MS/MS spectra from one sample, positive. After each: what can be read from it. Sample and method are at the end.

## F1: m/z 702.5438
- 109.1011;2
- 121.1004;2
- 124.9978;2
- 184.0732;100
- 247.2418;2
- 265.2491;2
- 279.2683;5 C19H35O+
- 339.2905;44 C21H39O3+
- 340.2915;12
- 341.2924;2
- 364.2591;6
- 438.2997;2
- 561.5328;4
- 644.0114;3
ID: Ion formula C39H77NO7P+; adduct and structure open. Class: Glycerophospholipids. tR 7.8 min.

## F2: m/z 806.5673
- 146.9826;24
- 184.0731;100
- 185.0767;5
- 207.9970;13
- 601.5184;8 C39H69O4+
- 602.5220;4
- 622.4827;3
- 623.4987;22
- 624.5017;6
- 721.4730;4
- 747.4937;16
- 748.4937;11 C42H71NO8P+ (C4H10 lost)
- 804.5512;4
- 806.5672;24 C46H81NO8P+ precursor
ID: C46H81NO8P+; most likely C46H80NO8P as [M+H]+. No structure assigned. Class: Glycerophospholipids. tR 7.9 min.

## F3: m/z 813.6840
- 95.0856;4 C7H11+
- 146.9828;4
- 184.0736;100
- 185.0765;11
- 207.9984;18
- 341.3017;8
- 603.5342;4
- 625.5052;3
- 627.5355;19
- 628.5347;8
- 630.5477;4
- 675.6201;3
- 755.4967;6
- 811.5220;3
ID: C47H94N2O6P+; most likely C47H93N2O6P as [M+H]+. No structure assigned. Class: Sphingolipids. tR 7.9 min.

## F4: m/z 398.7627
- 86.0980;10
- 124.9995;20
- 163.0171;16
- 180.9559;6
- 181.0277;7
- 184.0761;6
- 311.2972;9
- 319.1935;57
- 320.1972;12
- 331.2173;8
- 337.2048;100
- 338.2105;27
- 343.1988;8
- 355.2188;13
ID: Unknown. tR 8.0 min.

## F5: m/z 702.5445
- 81.0703;4 C6H9+
- 83.0849;3
- 121.1018;4 C9H13+
- 124.9991;3
- 135.1155;4
- 184.0732;100
- 185.0760;6
- 265.2525;4
- 266.2835;6 C18H36N+
- 279.2679;9 C19H35O+
- 339.2895;77 C21H39O3+
- 340.2936;14
- 364.2605;12 C18H39NO4P+
- 561.5294;4
ID: Ion formula C39H77NO7P+; adduct and structure open. Class: Glycerophospholipids. tR 8.1 min.

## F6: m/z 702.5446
- 95.0850;4 C7H11+
- 109.1012;3
- 121.1011;5 C9H13+
- 184.0732;100
- 185.0755;5
- 265.2527;4 C18H33O+
- 266.2857;6
- 279.2677;11 C19H35O+
- 308.2935;4
- 339.2896;98 C21H39O3+
- 340.2926;24
- 364.2597;19
- 561.5228;10 C37H69O3+ (C2H8NO4P lost)
- 562.5266;4
ID: Ion formula C39H77NO7P+; adduct and structure open. Class: Glycerophospholipids. tR 8.1 min.

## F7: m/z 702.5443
- 95.0858;4
- 109.1025;3
- 121.1014;5 C9H13+
- 135.1156;5
- 184.0731;68
- 265.2528;3
- 266.2845;6 C18H36N+
- 279.2680;9 C19H35O+
- 308.2937;4
- 339.2893;100 C21H39O3+
- 340.2930;28
- 341.2978;3
- 364.2618;14 C18H39NO4P+
- 561.5261;6
ID: Ion formula C39H77NO7P+; adduct and structure open. Class: Glycerophospholipids. tR 8.4 min.

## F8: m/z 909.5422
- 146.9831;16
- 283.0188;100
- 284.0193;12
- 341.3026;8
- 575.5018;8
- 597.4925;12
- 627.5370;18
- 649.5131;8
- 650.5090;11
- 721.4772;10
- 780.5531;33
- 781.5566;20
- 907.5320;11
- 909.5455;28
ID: No confident match or formula. tR 8.5 min.

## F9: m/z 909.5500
- 146.9810;8 C2H5NaO4P+
- 184.0733;7
- 283.0193;100 C6H13NaO9P+
- 597.4864;10
- 627.5358;12 C41H71O4+
- 649.5195;16 C43H69O4+
- 650.5143;5
- 721.4806;8 C41H70O8P+ (C6H13NaO5 lost)
- 722.4823;5
- 780.5539;25
- 781.5594;21
- 788.5598;7
- 907.5302;8
- 909.5455;32 C47H83NaO13P+ precursor
ID: C47H83NaO13P+; most likely C47H83O13P as [M+Na]+. No structure assigned. Class: Glycerophospholipids. tR 8.6 min.

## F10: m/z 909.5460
- 283.0192;100 C6H13NaO9P+
- 341.3074;6
- 502.3302;5
- 597.4882;7 C39H65O4+
- 627.5344;6
- 628.5279;4
- 649.5217;13
- 650.5159;6
- 721.4741;7
- 780.5534;24
- 781.5536;13
- 788.5397;4
- 907.5416;4
- 909.5442;29
ID: C47H83NaO13P+; most likely C47H83O13P as [M+Na]+. No structure assigned. Class: Glycerophospholipids. tR 8.6 min.

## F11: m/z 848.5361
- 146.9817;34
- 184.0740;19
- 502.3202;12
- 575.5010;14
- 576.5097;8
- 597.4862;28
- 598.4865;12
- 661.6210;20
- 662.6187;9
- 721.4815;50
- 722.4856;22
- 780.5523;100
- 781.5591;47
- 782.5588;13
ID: Unknown. tR 8.7 min.

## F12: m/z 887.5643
- 95.0853;6 C7H11+
- 269.2267;9 C20H29+
- 283.0205;20
- 339.2884;7
- 341.3060;44 C21H41O3+
- 342.3116;13
- 625.5158;14 C34H74O7P+
- 627.5337;100 C41H71O4+
- 628.5372;52
- 629.5464;10
- 721.4832;5
- 746.5035;7
- 854.4922;6
- 884.5486;5
ID: C47H84O13P+; most likely C47H83O13P as [M+H]+. No structure assigned. Class: Glycerophospholipids. tR 8.7 min.

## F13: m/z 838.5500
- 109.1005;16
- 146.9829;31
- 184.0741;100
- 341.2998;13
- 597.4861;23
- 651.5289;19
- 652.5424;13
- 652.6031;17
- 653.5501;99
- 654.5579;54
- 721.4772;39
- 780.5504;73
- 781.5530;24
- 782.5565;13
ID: No confident match or formula. tR 8.7 min.

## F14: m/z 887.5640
- 109.1020;5 C8H13+
- 184.0750;7
- 267.2695;6
- 283.0204;17
- 339.2920;9
- 341.3076;33
- 342.3121;7
- 625.5154;13 C34H74O7P+
- 626.5263;6
- 627.5356;100 C41H71O4+
- 628.5397;43
- 629.5371;10
- 746.5143;5
- 884.5362;6
ID: C47H84O13P+; most likely C47H83O13P as [M+H]+. No structure assigned. Class: Glycerophospholipids. tR 8.8 min.

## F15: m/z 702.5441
- 95.0857;3
- 121.1016;4
- 135.1169;3
- 149.1322;3
- 184.0729;28
- 265.2523;6 C18H33O+
- 266.2849;7 C18H36N+
- 279.2683;10 C19H35O+
- 339.2897;100 C21H39O3+
- 340.2929;26
- 341.2967;3
- 364.2617;15 C18H39NO4P+
- 365.2636;3
- 561.5239;6 C37H69O3+ (C2H8NO4P lost)
ID: Ion formula C39H77NO7P+; adduct and structure open. Class: Glycerophospholipids. tR 8.8 min.

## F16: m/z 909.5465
- 146.9825;5 C2H5NaO4P+
- 184.0735;5
- 283.0187;100 C6H13NaO9P+
- 597.4871;6
- 627.5334;11
- 628.5366;9
- 649.5100;18
- 650.5279;6
- 721.4797;5
- 780.5536;18
- 781.5479;7
- 782.5592;5
- 907.5078;6
- 909.5383;32 C47H83NaO13P+ precursor
ID: C47H83NaO13P+; most likely C47H83O13P as [M+Na]+. No structure assigned. Class: Glycerophospholipids. tR 8.8 min.

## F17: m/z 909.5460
- 146.9825;7 C2H5NaO4P+
- 283.0193;100 C6H13NaO9P+
- 284.0211;6
- 341.3022;5
- 598.4921;4
- 627.5379;9
- 649.5097;19
- 650.5151;7
- 721.4705;4
- 780.5521;21
- 781.5597;8
- 782.5615;5
- 907.5228;5
- 909.5481;21 C47H83NaO13P+ precursor
ID: C47H83NaO13P+; most likely C47H83O13P as [M+Na]+. No structure assigned. Class: Glycerophospholipids. tR 8.8 min.

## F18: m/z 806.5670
- 86.0968;4
- 146.9814;37
- 184.0730;100
- 185.0762;4
- 207.9986;19
- 601.5193;11 C39H69O4+
- 602.5258;4 C35H73NO4P+
- 603.5356;5 C39H71O4+
- 623.5020;21
- 624.5037;9
- 746.5057;8
- 747.4960;19 C43H72O8P+ (C3H9N lost)
- 748.4963;8
- 806.5683;29 C46H81NO8P+ precursor
ID: C46H81NO8P+; most likely C46H80NO8P as [M+H]+. No structure assigned. Class: Glycerophospholipids. tR 9.0 min.

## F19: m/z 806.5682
- 86.0963;6 C5H12N+
- 146.9813;33
- 184.0732;100
- 185.0769;6
- 207.9980;14
- 601.5171;10
- 602.5211;4
- 603.5339;4
- 623.5031;22
- 624.5093;10
- 746.4947;5
- 747.4921;15
- 748.5009;9
- 806.5655;35 C46H81NO8P+ precursor
ID: C46H81NO8P+; most likely C46H80NO8P as [M+H]+. No structure assigned. Class: Glycerophospholipids. tR 9.0 min.

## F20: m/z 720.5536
- 120.9667;6
- 135.1171;2
- 164.0076;14
- 184.0730;100
- 185.0767;7
- 279.2666;7
- 339.2893;2
- 441.2340;6
- 561.5266;5
- 577.5191;7 C37H69O4+ (C2H10NO4P lost)
- 578.5207;5
- 681.4835;23
- 682.4838;7
- 720.5468;3 C39H79NO8P+ precursor
ID: [M+H]+ of PC 31:0, C39H78NO8P (rule-based lipid annotation). tR 9.0 min.

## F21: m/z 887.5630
- 95.0850;4 C7H11+
- 175.1506;3
- 184.0723;4
- 203.1797;5 C15H23+
- 283.0181;9
- 287.2342;3
- 339.2993;3
- 341.3048;44 C21H41O3+
- 342.3079;10
- 625.5162;3
- 627.5355;100 C41H71O4+
- 628.5397;42
- 629.5407;8
- 747.5080;3
ID: C47H84O13P+; most likely C47H83O13P as [M+H]+. No structure assigned. Class: Glycerophospholipids. tR 9.0 min.

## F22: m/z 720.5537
- 86.0972;3
- 120.9649;6
- 145.9984;3
- 164.0087;11
- 184.0729;100
- 185.0750;9
- 279.2666;4
- 441.2415;4
- 561.5246;4
- 577.5187;6 C37H69O4+ (C2H10NO4P lost)
- 578.5239;3
- 681.4833;18
- 682.4794;4
- 720.5569;4 C39H79NO8P+ precursor
ID: [M+H]+ of PC 31:0, C39H78NO8P (rule-based lipid annotation). Only the total of carbons and double bonds is known. tR 9.1 min.

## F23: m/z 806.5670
- 86.0966;4 C5H12N+
- 146.9815;41
- 184.0731;100
- 185.0758;5
- 207.9973;11
- 601.5195;13 C39H69O4+
- 602.5196;4
- 623.5000;28 C34H72O7P+ (C12H9NO lost)
- 624.5070;15
- 625.5118;6
- 747.4938;30
- 748.4998;12
- 804.6059;4
- 806.5656;43 C46H81NO8P+ precursor
ID: C46H81NO8P+; most likely C46H80NO8P as [M+H]+. No structure assigned. Class: Glycerophospholipids. tR 9.2 min.

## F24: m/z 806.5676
- 86.0961;7 C5H12N+
- 146.9814;43
- 184.0730;100
- 207.9979;14
- 601.5195;11 C39H69O4+
- 602.5278;6 C35H73NO4P+
- 603.5300;4
- 623.5009;34 C34H72O7P+ (C12H9NO lost)
- 624.5042;14
- 625.5095;5
- 747.4940;33
- 748.4969;15
- 749.5035;5
- 806.5674;48 C46H81NO8P+ precursor
ID: C46H81NO8P+; most likely C46H80NO8P as [M+H]+. No structure assigned. Class: Glycerophospholipids. tR 9.2 min.

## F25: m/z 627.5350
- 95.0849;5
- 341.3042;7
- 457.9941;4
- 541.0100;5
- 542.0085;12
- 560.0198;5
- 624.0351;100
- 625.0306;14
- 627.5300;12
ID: No confident match or formula. tR 9.2 min.

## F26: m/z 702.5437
- 95.0852;3
- 97.1011;3
- 121.1004;4 C9H13+
- 135.1162;4 C10H15+
- 184.0735;17
- 265.2512;4
- 266.2838;7 C18H36N+
- 279.2683;9 C19H35O+
- 339.2894;100 C21H39O3+
- 340.2932;23
- 341.2949;2
- 364.2617;16 C18H39NO4P+
- 365.2656;3
- 561.5234;6 C37H69O3+ (C2H8NO4P lost)
ID: Ion formula C39H77NO7P+; adduct and structure open. Class: Glycerophospholipids. tR 9.3 min.

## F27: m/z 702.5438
- 95.0855;3
- 109.1001;3
- 111.1164;3
- 135.1163;5 C10H15+
- 184.0729;19
- 265.2526;5 C18H33O+
- 266.2841;6 C18H36N+
- 279.2681;9 C19H35O+
- 308.2969;3
- 339.2896;100 C21H39O3+
- 340.2930;23
- 364.2614;16 C18H39NO4P+
- 365.2635;4
- 561.5229;7 C37H69O3+ (C2H8NO4P lost)
ID: Ion formula C39H77NO7P+; adduct and structure open. Class: Glycerophospholipids. tR 9.3 min.

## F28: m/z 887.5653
- 97.1000;2
- 119.0849;3
- 203.1774;8
- 267.2677;8 C18H35O+
- 269.2251;5
- 283.0153;2
- 341.3048;40 C21H41O3+
- 342.3080;9
- 395.3130;3
- 570.5200;3
- 627.5336;100 C41H71O4+
- 628.5389;43
- 629.5402;12
- 753.5938;5
ID: C47H84O13P+; most likely C47H83O13P as [M+H]+. No structure assigned. Class: Glycerophospholipids. tR 9.4 min.

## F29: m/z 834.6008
- 86.0964;3
- 146.9809;14
- 184.0732;100
- 185.0752;5
- 627.5405;3
- 649.5195;10 C43H69O4+ (C5H16NO4P lost)
- 650.5198;7
- 651.5301;3
- 653.5444;3
- 764.5540;3
- 773.5082;11
- 774.5139;5
- 832.5837;12
- 834.6017;10 C48H85NO8P+ precursor
ID: [M+H]+ of PC 40:6, C48H84NO8P. tR 9.7 min.

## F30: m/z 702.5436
- 95.0859;4
- 121.1016;3
- 135.1165;3
- 184.0726;25
- 265.2530;4
- 266.2839;7 C18H36N+
- 279.2678;7 C19H35O+
- 308.2943;3
- 313.2715;3
- 339.2896;100 C21H39O3+
- 340.2925;21
- 364.2624;15 C18H39NO4P+
- 365.2664;4
- 561.5264;4
ID: Ion formula C39H77NO7P+; adduct and structure open. Class: Glycerophospholipids. tR 9.9 min.

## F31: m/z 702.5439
- 97.1005;4 C7H13+
- 135.1170;5 C10H15+
- 184.0726;30
- 265.2528;3
- 266.2840;7 C18H36N+
- 279.2686;9 C19H35O+
- 280.2675;3
- 308.2952;4
- 339.2897;100 C21H39O3+
- 340.2932;21
- 341.2968;4
- 364.2608;19 C18H39NO4P+
- 365.2623;4
- 561.5245;7 C37H69O3+ (C2H8NO4P lost)
ID: Ion formula C39H77NO7P+; adduct and structure open. Class: Glycerophospholipids. tR 9.9 min.

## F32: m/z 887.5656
- 95.0859;3
- 109.1008;3
- 119.0855;3
- 133.0988;3
- 203.1794;7 C15H23+
- 267.2691;3
- 269.2246;5
- 341.3058;47 C21H41O3+
- 342.3083;9
- 343.3118;3
- 395.3143;3
- 627.5341;100 C41H71O4+
- 628.5390;42
- 629.5399;13
ID: C47H84O13P+; most likely C47H83O13P as [M+H]+. No structure assigned. Class: Glycerophospholipids. tR 10.0 min.

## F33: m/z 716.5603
- 95.0864;3
- 184.0729;100
- 185.0759;5
- 265.2528;4
- 280.3003;3
- 293.2826;4
- 306.2757;3
- 339.2895;47 C21H39O3+
- 340.2924;18
- 378.2786;9 C26H36NO+
- 379.2792;3
- 575.5393;5 C38H71O3+ (C2H8NO4P lost)
- 576.5455;3
- 577.5145;3
ID: [M+H]+ of PC O-32:2, C40H78NO7P (rule-based lipid annotation). Sum composition; the individual chains are not resolved. tR 10.1 min.

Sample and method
Mass spectrometer: maXis
This injection: a blank or control run
Study design: Untargeted metabolomics of food samples from a human diet study, extracted with ethanol and analysed by LC-MS on a QTOF instrument.
Method: C18 RP-UPLC, Bruker maXis Impact QTOF
Extract: ethanol
Material: food
Project: ONR - Human Diet - QTOF
Accession: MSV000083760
